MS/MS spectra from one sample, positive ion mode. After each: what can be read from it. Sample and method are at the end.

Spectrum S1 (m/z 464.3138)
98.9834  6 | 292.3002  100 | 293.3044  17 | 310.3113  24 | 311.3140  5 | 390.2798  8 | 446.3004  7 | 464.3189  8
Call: Fragment formulas: 446.3004 C23H45NO5P+, 310.3113 C20H40NO+, 292.3002 C20H38N+, 98.9834 H4O4P+. Likely formula C23H46NO6P ([M+H]+, ion C23H47NO6P+). tR 404 s.
Chance of each structure for C23H46NO6P [M+H]+: CCCCCC=CCC=CCCCCCCCCNCCOP(=O)(O)OCC(O)CO (in silico): 14% | not listed: 86%

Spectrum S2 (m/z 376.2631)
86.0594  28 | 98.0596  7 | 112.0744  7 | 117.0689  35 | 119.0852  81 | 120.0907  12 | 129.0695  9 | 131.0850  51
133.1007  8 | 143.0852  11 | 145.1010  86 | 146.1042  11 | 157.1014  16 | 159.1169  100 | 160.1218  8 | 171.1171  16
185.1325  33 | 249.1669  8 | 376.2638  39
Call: Likely formula C26H33NO ([M+H]+, ion C26H34NO+). tR 446 s.

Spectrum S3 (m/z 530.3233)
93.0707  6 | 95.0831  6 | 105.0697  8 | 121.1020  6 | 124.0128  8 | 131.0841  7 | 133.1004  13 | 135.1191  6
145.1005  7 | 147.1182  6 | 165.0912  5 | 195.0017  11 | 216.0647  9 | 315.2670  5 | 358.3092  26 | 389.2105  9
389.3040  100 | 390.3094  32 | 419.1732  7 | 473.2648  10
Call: LPE 22:4, C27H48NO7P, [M+H]+; lysophosphatidylethanolamine by its class-specific fragments. tR 400 s.

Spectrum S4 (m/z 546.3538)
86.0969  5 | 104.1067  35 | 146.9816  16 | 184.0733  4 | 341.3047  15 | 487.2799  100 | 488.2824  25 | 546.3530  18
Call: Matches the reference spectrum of LPC 18:0: C26H54NO7P, ion [M+Na]+. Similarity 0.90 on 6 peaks. tR 423 s.

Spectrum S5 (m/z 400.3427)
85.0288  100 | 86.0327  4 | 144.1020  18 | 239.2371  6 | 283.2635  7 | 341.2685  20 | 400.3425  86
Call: Peaks explained: 341.2685 C20H37O4+, 283.2635 C18H35O2+, 239.2371 C16H31O+, 144.1020 C7H14NO2+, 85.0288 C4H5O2+. Composition C23H46NO4+; not identified further. tR 407 s.

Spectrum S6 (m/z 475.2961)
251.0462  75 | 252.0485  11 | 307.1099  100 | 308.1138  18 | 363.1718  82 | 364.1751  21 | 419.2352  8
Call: Likely formula C28H43O4P ([M+H]+, ion C28H44O4P+). tR 469 s.
Chance of each structure for C28H43O4P [M+H]+: bis(2,4-ditert-butylphenyl) hydrogen phosphate, CC(C)(C)c1ccc(OP(=O)(O)Oc2ccc(C(C)(C)C)cc2C(C)(C)C)c(C(C)(C)C)c1: 30% | bis(2,6-ditert-butylphenyl) hydrogen phosphate, CC(C)(C)c1cccc(C(C)(C)C)c1OP(=O)(O)Oc1c(C(C)(C)C)cccc1C(C)(C)C: 7% | CC(C)(C)CC(C)(C)c1ccc(OP(=O)(O)Oc2ccc(C(C)(C)CC(C)(C)C)cc2)cc1: 4% | bis(3,5-ditert-butylphenyl) hydrogen phosphate, CC(C)(C)c1cc(OP(=O)(O)Oc2cc(C(C)(C)C)cc(C(C)(C)C)c2)cc(C(C)(C)C)c1: 3% | not listed: 56%

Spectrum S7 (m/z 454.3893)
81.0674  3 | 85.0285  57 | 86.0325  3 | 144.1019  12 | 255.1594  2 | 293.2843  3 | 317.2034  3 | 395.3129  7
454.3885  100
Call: Fragments are those of a acylcarnitine. Mass fits CAR 20:1, C27H51NO4, as [M+H]+. tR 452 s.

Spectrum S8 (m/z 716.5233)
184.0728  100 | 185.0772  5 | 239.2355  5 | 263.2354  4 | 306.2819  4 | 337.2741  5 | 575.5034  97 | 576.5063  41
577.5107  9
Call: Composition C39H75NO8P+; not identified further. tR 483 s.

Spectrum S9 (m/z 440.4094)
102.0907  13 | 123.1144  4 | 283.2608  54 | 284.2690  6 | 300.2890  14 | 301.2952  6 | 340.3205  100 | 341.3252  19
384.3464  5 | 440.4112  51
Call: Likely formula C27H53NO3 ([M+H]+, ion C27H54NO3+). tR 433 s.
Chance of each structure for C27H53NO3 [M+H]+: CCCCCCCCCCCCCCCC(=O)OCCN1C(C)(C)CC(O)CC1(C)C (in silico): 20% | not listed: 80%

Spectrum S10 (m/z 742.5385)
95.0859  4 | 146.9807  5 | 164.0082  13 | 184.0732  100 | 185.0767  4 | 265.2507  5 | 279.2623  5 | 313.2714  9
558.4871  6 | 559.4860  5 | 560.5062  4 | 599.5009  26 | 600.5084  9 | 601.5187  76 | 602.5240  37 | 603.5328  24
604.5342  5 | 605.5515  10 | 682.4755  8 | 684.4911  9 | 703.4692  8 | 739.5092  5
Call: Fragment formulas: 603.5328 C39H71O4+, 601.5187 C39H69O4+, 599.5009 C39H67O4+. Composition C41H77NO8P+; not identified further. tR 485 s.

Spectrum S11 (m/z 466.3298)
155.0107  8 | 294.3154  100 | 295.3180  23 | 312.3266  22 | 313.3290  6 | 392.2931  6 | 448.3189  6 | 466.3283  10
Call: Peaks explained: 312.3266 C20H42NO+, 294.3154 C20H40N+, 155.0107 C3H8O5P+. Likely formula C23H48NO6P ([M+H]+, ion C23H49NO6P+). tR 431 s.
Chance of each structure for C23H48NO6P [M+H]+: CCCCCCCCC=CCCCCCCCCNCCOP(=O)(O)OCC(O)CO (in silico): 9% | not listed: 91%

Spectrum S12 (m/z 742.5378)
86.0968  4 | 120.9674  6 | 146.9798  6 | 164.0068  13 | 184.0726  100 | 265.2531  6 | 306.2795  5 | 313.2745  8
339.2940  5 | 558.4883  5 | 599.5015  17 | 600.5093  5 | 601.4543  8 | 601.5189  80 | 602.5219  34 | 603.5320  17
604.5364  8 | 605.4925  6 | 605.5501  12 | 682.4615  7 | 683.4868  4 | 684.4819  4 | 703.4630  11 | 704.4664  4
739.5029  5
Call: Peaks explained: 601.5189 C39H69O4+, 599.5015 C39H67O4+. Composition C41H77NO8P+; not identified further. tR 486 s.

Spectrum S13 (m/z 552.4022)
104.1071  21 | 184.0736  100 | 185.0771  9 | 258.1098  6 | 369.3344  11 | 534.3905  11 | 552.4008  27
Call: Level 3: LPC 20:0 | C28H58NO7P | [M+H]+. tR 465 s.

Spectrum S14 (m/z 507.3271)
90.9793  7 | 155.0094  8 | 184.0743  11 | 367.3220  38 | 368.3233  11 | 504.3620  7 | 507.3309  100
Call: No annotation. tR 427 s.

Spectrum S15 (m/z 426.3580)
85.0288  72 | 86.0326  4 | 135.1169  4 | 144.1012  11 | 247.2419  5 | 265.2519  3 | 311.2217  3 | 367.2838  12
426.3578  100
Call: Peaks explained: 367.2838 C22H39O4+, 85.0288 C4H5O2+. Lipid CAR 18:1 (C25H47NO4, [M+H]+), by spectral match. tR 416 s.

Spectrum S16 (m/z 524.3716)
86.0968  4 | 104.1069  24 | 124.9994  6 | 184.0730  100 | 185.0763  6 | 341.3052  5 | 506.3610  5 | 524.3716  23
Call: Main product ions: 506.3610 C26H53NO6P+, 341.3052 C21H41O3+, 124.9994 C2H6O4P+, 104.1069 C5H14NO+, 86.0968 C5H12N+. Lipid: LPC 18:0 (C26H54NO7P, [M+H]+). tR 421 s.

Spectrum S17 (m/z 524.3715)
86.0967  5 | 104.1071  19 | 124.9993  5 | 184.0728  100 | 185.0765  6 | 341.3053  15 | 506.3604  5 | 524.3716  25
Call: [M+H]+ of LPC 18:0, C26H54NO7P (rule-based lipid annotation). tR 420 s.

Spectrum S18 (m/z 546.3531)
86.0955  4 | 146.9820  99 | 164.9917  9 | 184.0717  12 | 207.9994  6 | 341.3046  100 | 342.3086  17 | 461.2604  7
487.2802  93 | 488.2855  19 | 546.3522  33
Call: Tentative: LPC 18:0 (C26H54NO7P, [M+Na]+). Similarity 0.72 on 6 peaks. tR 415 s.

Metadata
Species: Mus musculus
Mass spectrometer: impact
Study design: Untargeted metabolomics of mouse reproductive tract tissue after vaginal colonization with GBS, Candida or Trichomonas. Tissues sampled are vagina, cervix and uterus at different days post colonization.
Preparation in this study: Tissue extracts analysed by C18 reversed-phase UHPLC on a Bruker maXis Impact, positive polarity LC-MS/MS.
Material: vagina
Method: C18 RP-UHPLC positive maXis Impact
Treatment: Candida colonization
Accession: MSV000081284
